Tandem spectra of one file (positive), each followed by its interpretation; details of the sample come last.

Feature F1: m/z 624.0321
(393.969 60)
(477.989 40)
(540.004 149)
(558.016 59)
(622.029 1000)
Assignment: Unassigned. Retention time: 365 s.

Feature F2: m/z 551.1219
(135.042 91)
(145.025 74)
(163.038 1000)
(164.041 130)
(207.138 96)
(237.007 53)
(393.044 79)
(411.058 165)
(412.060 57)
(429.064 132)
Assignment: Not annotated. Retention time: 124 s.

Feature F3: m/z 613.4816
(105.071 149) = C8H9+
(109.102 134) = C8H13+
(149.132 135) = C11H17+
(173.131 172) = C13H17+
(259.204 166) = C18H27O+
(261.221 274) = C18H29O+
(335.257 531) = C21H35O3+
(336.260 164)
(595.469 196) = C39H63O4+ (H2O lost)
(613.482 1000) = precursor
Assignment: Ion C39H65O5+, likely [M+H]+ of C39H64O5; structure open. Class: Glycerolipids. Estimated probability 0.92. Retention time: 496 s.

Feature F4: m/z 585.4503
(133.101 151) = C10H13+
(135.116 125) = C10H15+
(159.117 109) = C12H15+
(161.131 121)
(173.132 150) = C13H17+
(215.178 125) = C16H23+
(307.227 176) = C19H31O3+
(335.258 182) = C21H35O3+
(567.438 189) = C37H59O4+ (H2O lost)
(585.449 1000) = precursor
Assignment: Composition C37H61O5+; not identified further. Class: Glycerolipids. Estimated probability 1.00. Retention time: 507 s.

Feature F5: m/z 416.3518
(147.117 18) = C11H15+
(161.133 86) = C12H17+
(255.211 96) = C19H27+
(256.214 16)
(273.221 196) = C19H29O+
(274.224 30)
(398.341 144) = C27H44NO+ (H2O lost)
(399.342 38)
(414.336 31)
(416.355 1000) = precursor
Assignment: [M+H]+ of C27H45NO2. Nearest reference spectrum Tomatidine, CC1CCC2(NC1)OC1CC3C4CCC5CC(O)CCC5(C)C4CCC3(C)C1C2C; the fit is partial, so an isomer is as likely. Belongs to Lipids and lipid-like molecules / Steroids and steroid derivatives. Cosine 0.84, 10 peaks. Retention time: 207 s.

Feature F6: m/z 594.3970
(161.133 77) = C12H17+
(181.050 71) = C9H9O4+
(233.080 87) = C13H13O4+
(255.211 340) = C19H27+
(256.213 102)
(435.273 175) = C25H39O6+
(576.387 1000) = C33H54NO7+ (H2O lost)
(577.389 230)
(578.393 74)
(594.399 159) = precursor
Assignment: Ion C33H56NO8+, likely [M+H]+ of C33H55NO8; structure open. Class: Steroids and steroid derivatives. Estimated probability 0.91. Retention time: 175 s.
Possible structures for C33H55NO8 [M+H]+ (probability): 0.18 CC1CNC2(OC3CC4C5CCC6CC(OC7OC(CO)C(O)C(O)C7O)CCC6(C)C5CCC4(C)C3C2C)C(O)C1 (in silico); 0.82 not listed

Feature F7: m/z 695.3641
(165.055 46) = C9H9O3+
(221.128 43) = C12H17N2O2+
(222.112 908) = C12H16NO3+
(223.115 93)
(293.185 391) = C16H25N2O3+
(294.187 76)
(457.232 65)
(474.256 51)
(531.316 55)
(695.364 1000) = precursor
Assignment: Ion C37H51N4O9+, likely [M+H]+ of C37H50N4O9; structure open. Class: Phenols. Estimated probability 0.99. Retention time: 164 s.
Possible structures for C37H50N4O9 [M+H]+ (probability): 0.19 NCCCN(CCCCN(CCCNC(=O)CCc1ccc(O)c(O)c1)C(=O)CCc1ccc(O)c(O)c1)C(=O)CCc1ccc(O)c(O)c1; 0.19 O=C(CCc1ccc(O)c(O)c1)NCCCNCCCCN(CCCNC(=O)CCc1ccc(O)c(O)c1)C(=O)CCc1ccc(O)c(O)c1 (in silico); 0.62 not listed

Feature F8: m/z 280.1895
(152.106 61) = C9H14NO+
(191.084 74)
(196.058 46)
(224.128 907) = C12H18NO3+ (C4H8 lost)
(225.129 139)
(278.189 60)
(280.189 1000) = precursor
Assignment: Ion C16H26NO3+, likely [M+H]+ of C16H25NO3; structure open. Estimated probability 0.95. Retention time: 346 s.

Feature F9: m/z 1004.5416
(114.090 79)
(115.040 67) = C5H7O3+
(127.038 62) = C6H7O3+
(161.131 70) = C12H17+
(255.211 197) = C19H27+
(273.221 92) = C19H29O+
(398.338 72)
(416.349 112)
(986.528 108) = C49H80NO19+ (H2O lost)
(1004.543 1000) = precursor
Assignment: Ion C49H82NO20+, likely [M+H]+ of C49H81NO20; structure open. Class: Steroids and steroid derivatives. Estimated probability 0.96. Retention time: 213 s.

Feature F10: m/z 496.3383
(104.107 119) = C5H14NO+
(184.073 1000) = C5H15NO4P+
(185.077 48)
(313.269 40)
(478.330 69) = C24H49NO6P+ (H2O lost)
(496.338 280) = precursor
Assignment: lysophosphatidylcholine; LPC 16:0; C24H50NO7P; [M+H]+. Retention time: 348 s.

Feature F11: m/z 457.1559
(97.029 204) = C5H5O2+
(115.039 391) = C5H7O3+
(127.039 293) = C6H7O3+
(133.050 255) = C5H9O4+
(145.050 1000) = C6H9O4+
(163.061 495) = C6H11O5+
(241.071 123) = C11H13O6+
(259.081 133) = C11H15O7+
(295.101 195) = C11H19O9+
(325.113 83) = C12H21O10+
Assignment: Composition C17H29O14+; not identified further. Class: Organooxygen compounds. Estimated probability 0.97. Retention time: 210 s.

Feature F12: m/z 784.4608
(161.133 125) = C12H17+
(175.037 220)
(207.065 1000) = C11H11O4+
(208.068 127)
(255.211 272) = C19H27+
(256.212 78)
(369.118 124) = C17H21O9+
(370.121 80) = C27H16NO+
(766.448 184) = C44H64NO10+ (H2O lost)
(784.461 878) = precursor
Assignment: Ion C44H66NO11+, likely [M+H]+ of C44H65NO11; structure open. Class: Steroids and steroid derivatives. Estimated probability 0.90. Retention time: 222 s.
Possible structures for C44H65NO11 [M+H]+ (probability): 0.14 COc1cc(C=CC(=O)OCC2OC(OC3CCC4(C)C(CCC5C4CCC4(C)C5CC5OC6(CCC(C)CN6)C(C)C54)C3)C(O)C(O)C2O)cc(OC)c1O (in silico); 0.05 COc1cc(C=CC(=O)OC2C(OC3CCC4(C)C(CCC5C4CCC4(C)C5CC5OC6(CCC(C)CN6)C(C)C54)C3)OC(CO)C(O)C2O)cc(OC)c1O (in silico); 0.81 not listed

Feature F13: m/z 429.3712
(149.096 151) = C10H13O+
(163.111 134) = C11H15O+
(165.091 1000) = C10H13O2+
(166.093 132)
(175.111 106) = C12H15O+
(177.090 114) = C11H13O2+
(191.106 129) = C12H15O2+
(219.136 115)
(233.154 91) = C15H21O2+
(429.370 265) = precursor
Assignment: Composition C29H49O2+; not identified further. Class: Prenol lipids. Estimated probability 0.98. Retention time: 554 s.
Possible structures for C29H48O2 [M+H]+ (probability): 0.26 Cc1c(C)c2c(c(C)c1O)CCC(C)(C=CCC(C)CCCC(C)CCCC(C)C)O2; 0.74 not listed

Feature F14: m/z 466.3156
(158.081 128) = C7H12NO3+
(209.132 129) = C16H17+
(213.163 142) = C16H21+
(227.143 221) = C16H19O+
(319.241 292) = C24H31+
(337.251 678) = C24H33O+
(338.253 262)
(412.284 1000) = C26H38NO3+ (3 H2O lost)
(413.287 250)
(430.292 129) = C26H40NO4+ (2 H2O lost)
Assignment: Level 3: C26H43NO6 | [M+H]+ | glycocholic acid or isomer | CC(CCC(=O)NCC(=O)O)C1CCC2C3C(O)CC4CC(O)CCC4(C)C3CC(O)C12C. Compound class: Lipids and lipid-like molecules / Steroids and steroid derivatives. Retention time: 249 s.

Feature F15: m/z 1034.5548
(145.049 98) = C6H9O4+
(163.061 43) = C6H11O5+
(255.211 163) = C19H27+
(273.221 66) = C19H29O+
(398.341 49) = C27H44NO+
(416.351 91) = C27H46NO2+
(578.402 58)
(1016.542 50) = C50H82NO20+ (H2O lost)
(1017.544 43)
(1034.554 1000) = precursor
Assignment: Formula C50H83NO21, ion [M+H]+. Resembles Tomatine (CC1CCC2(NC1)OC1CC3C4CCC5CC(OC6OC(CO)C(OC7OC(CO)C(O)C(OC8OCC(O)C(O)C8O)C7OC7OC(CO)C(O)C(O)C7O)C(O)C6O)CCC5(C)C4CCC3(C)C1C2C) but not peak for peak; possibly an isomer. Belongs to Lipids and lipid-like molecules > Steroids and steroid derivatives. Retention time: 212 s.

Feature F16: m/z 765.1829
(145.047 86) = C4H10NaO4+
(177.053 105)
(303.046 97)
(314.139 158)
(317.084 103)
(331.101 134)
(377.017 91)
(463.140 1000)
(464.145 326)
(765.179 641) = precursor
Assignment: [M+Na]+ of C32H38O20: quercetin 3-(2G-xylosylrutinoside), CC1OC(OCC2OC(Oc3c(-c4ccc(O)c(O)c4)oc4cc(O)cc(O)c4c3=O)C(OC3OCC(O)C(O)C3O)C(O)C2O)C(O)C(O)C1O, or an isomer much like it. Class: Flavonoids. Estimated probability 0.93. Retention time: 161 s.
Possible structures for C32H38O20 [M+Na]+ (probability): 0.08 quercetin 3-(2G-xylosylrutinoside), CC1OC(OCC2OC(Oc3c(-c4ccc(O)c(O)c4)oc4cc(O)cc(O)c4c3=O)C(OC3OCC(O)C(O)C3O)C(O)C2O)C(O)C(O)C1O; 0.07 CC1OC(OCC2OC(Oc3c(-c4ccc(O)c(O)c4)oc4cc(O)cc(O)c4c3=O)C(OC3OCC(O)(CO)C3O)C(O)C2O)C(O)C(O)C1O; 0.04 Helicianeoide B, CC1OC(Oc2c(-c3ccc(O)c(O)c3)oc3cc(O)cc(O)c3c2=O)C(OC2OC(COC3OCC(O)C(O)C3O)C(O)C(O)C2O)C(O)C1O; 0.03 CC1OC(OCC2OC(Oc3c(-c4ccc(O)c(O)c4)oc4cc(O)cc(O)c4c3=O)C(O)C(OC3OCC(O)C(O)C3O)C2O)C(O)C(O)C1O; 0.78 not listed

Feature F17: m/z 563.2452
(315.191 135) = C18H28NaO3+
(316.191 56)
(366.165 47)
(459.231 70) = C24H36NaO7+
(477.244 159) = C24H38NaO8+ (C3H2O3 lost)
(501.244 50) = C26H38NaO8+ (CH2O3 lost)
(519.252 493) = C26H40NaO9+ (CO2 lost)
(520.256 165)
(521.265 75)
(563.245 1000) = precursor
Assignment: Ion C27H40NaO11+, likely [M+Na]+ of C27H40O11; structure open. Estimated probability 0.94. Retention time: 228 s.

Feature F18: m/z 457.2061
(97.029 100) = C5H5O2+
(127.039 157) = C6H7O3+
(133.101 104) = C10H13+
(137.096 208) = C9H13O+
(145.050 245) = C6H9O4+
(151.111 443) = C10H15O+
(165.128 262) = C11H17O+
(191.143 167) = C13H19O+
(209.153 1000) = C13H21O2+
(210.157 145)
Assignment: Ion C22H33O10+, likely [M+H]+ of C22H32O10; structure open. Class: Fatty Acyls. Estimated probability 0.94. Retention time: 192 s.
Possible structures for C22H32O10 [M+H]+ (probability): 0.15 CC1=CC(=O)CC(C)(C)C1C=CC(C)OC1OC(COC(=O)CC(=O)O)C(O)C(O)C1O (in silico); 0.85 not listed

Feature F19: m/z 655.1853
(315.048 1000) = C16H11O7+
(316.054 190)
(317.053 65)
(347.075 262) = C17H15O8+
(348.080 79)
Assignment: Composition C29H35O17+; not identified further. Class: Flavonoids. Estimated probability 1.00. Retention time: 173 s.

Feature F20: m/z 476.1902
(121.065 71) = C8H9O+
(145.027 72) = C9H5O2+
(149.095 50) = C10H13O+
(177.054 1000) = C10H9O3+
(178.058 136)
(207.136 72) = C13H19O2+
(314.138 821) = C18H20NO4+
(315.141 182)
Assignment: Ion C24H30NO9+, likely [M+H]+ of C24H29NO9; structure open. Class: Organooxygen compounds. Estimated probability 0.97. Retention time: 161 s.
Possible structures for C24H29NO9 [M+H]+ (probability): 0.47 COc1cc(C=CC(=O)NCCc2ccc(O)cc2)ccc1OC1OC(CO)C(O)C(O)C1O; 0.30 N-feruloyl tyramine-4-O-glucoside, COc1cc(C=CC(=O)NCCc2ccc(OC3OC(CO)C(O)C(O)C3O)cc2)ccc1O; 0.23 not listed

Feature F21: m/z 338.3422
(109.101 325) = C8H13+
(111.117 259) = C8H15+
(121.101 283) = C9H13+
(135.117 442) = C10H15+
(139.111 282) = C9H15O+
(149.132 395) = C11H17+
(163.148 322) = C12H19+
(303.302 323) = C22H39+ (H2O + NH3 lost)
(321.313 458) = C22H41O+ (NH3 lost)
(338.341 1000) = precursor
Assignment: Lipid FA 22:1 amide (C22H43NO, [M+H]+); chains and positions are not fixed. Estimated probability 0.97. Retention time: 517 s.

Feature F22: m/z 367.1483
(229.097 101) = C13H13N2O2+
(243.113 122) = C14H15N2O2+
(245.091 177) = C13H13N2O3+
(271.107 1000) = C15H15N2O3+ (C2H8O4 lost)
(272.113 160)
(281.091 108) = C16H13N2O3+ (CH10O4 lost)
(287.102 211) = C15H15N2O4+ (C2H8O3 lost)
(299.102 243) = C16H15N2O4+ (CH8O3 lost)
(317.112 215) = C16H17N2O5+ (CH6O2 lost)
(335.122 88) = C16H19N2O6+ (CH4O lost)
Assignment: Ion C17H23N2O7+, likely [M+H]+ of C17H22N2O7; structure open. Estimated probability 0.97. Retention time: 129 s.

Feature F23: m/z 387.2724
(178.120 170) = C9H17NNaO+
(205.131 1000) = C10H18N2NaO+
(206.134 125)
Assignment: Composition C20H36N4NaO2+; not identified further. Estimated probability 0.98. Retention time: 187 s.

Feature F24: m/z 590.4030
(136.112 92) = C9H14N+
(138.127 43) = C9H16N+
(161.133 72) = C12H17+
(255.212 98) = C19H27+
(570.376 135)
(571.383 64)
(572.393 80) = C34H54NO6+ (H2O lost)
(576.390 29) = C33H54NO7+ (CH2 lost)
(588.390 206)
(590.403 1000) = precursor
Assignment: Formula only (level 4): ion C34H56NO7+; adduct uncertain. Retention time: 196 s.

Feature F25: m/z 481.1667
(289.054 55)
(291.077 21)
(317.084 103)
(349.124 37) = C16H22NaO7+
(481.166 1000) = precursor
Assignment: Ion C21H30NaO11+, likely [M+Na]+ of C21H30O11; structure open. Estimated probability 0.92. Retention time: 182 s.
Possible structures for C21H30O11 [M+Na]+ (probability): 0.07 Gein, C=CCc1ccc(OC2OC(COC3OCC(O)C(O)C3O)C(O)C(O)C2O)c(OC)c1; 0.03 C=CCc1ccc(OC2OC(COC3OCC(O)(OC)C3O)C(O)C(O)C2O)c(OC)c1; 0.90 not listed

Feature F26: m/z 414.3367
(157.101 20) = C12H13+
(161.131 13)
(253.194 73) = C19H25+
(254.197 14)
(271.204 78) = C19H27O+
(273.220 27)
(396.325 69) = C27H42NO+ (H2O lost)
(397.327 21)
(398.340 12)
(414.336 1000) = precursor
Assignment: Level 3: C27H43NO2 | [M+H]+ | Solasodine or isomer | CC1CCC2(NC1)OC1CC3C4CC=C5CC(O)CCC5(C)C4CCC3(C)C1C2C. Compound class: Lipids and lipid-like molecules / Steroids and steroid derivatives. Retention time: 206 s.

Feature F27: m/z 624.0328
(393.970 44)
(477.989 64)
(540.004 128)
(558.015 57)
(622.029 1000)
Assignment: Unassigned. Retention time: 230 s.

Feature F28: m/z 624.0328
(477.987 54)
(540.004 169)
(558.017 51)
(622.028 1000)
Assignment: No confident match or formula. Retention time: 465 s.

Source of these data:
Sample origin: Solanum lycopersicum
Instrument: maXis
Material: petiole
Method: maXis QTOF, C18, positive mode
Title: 3D Nightshade MaXis
Accession: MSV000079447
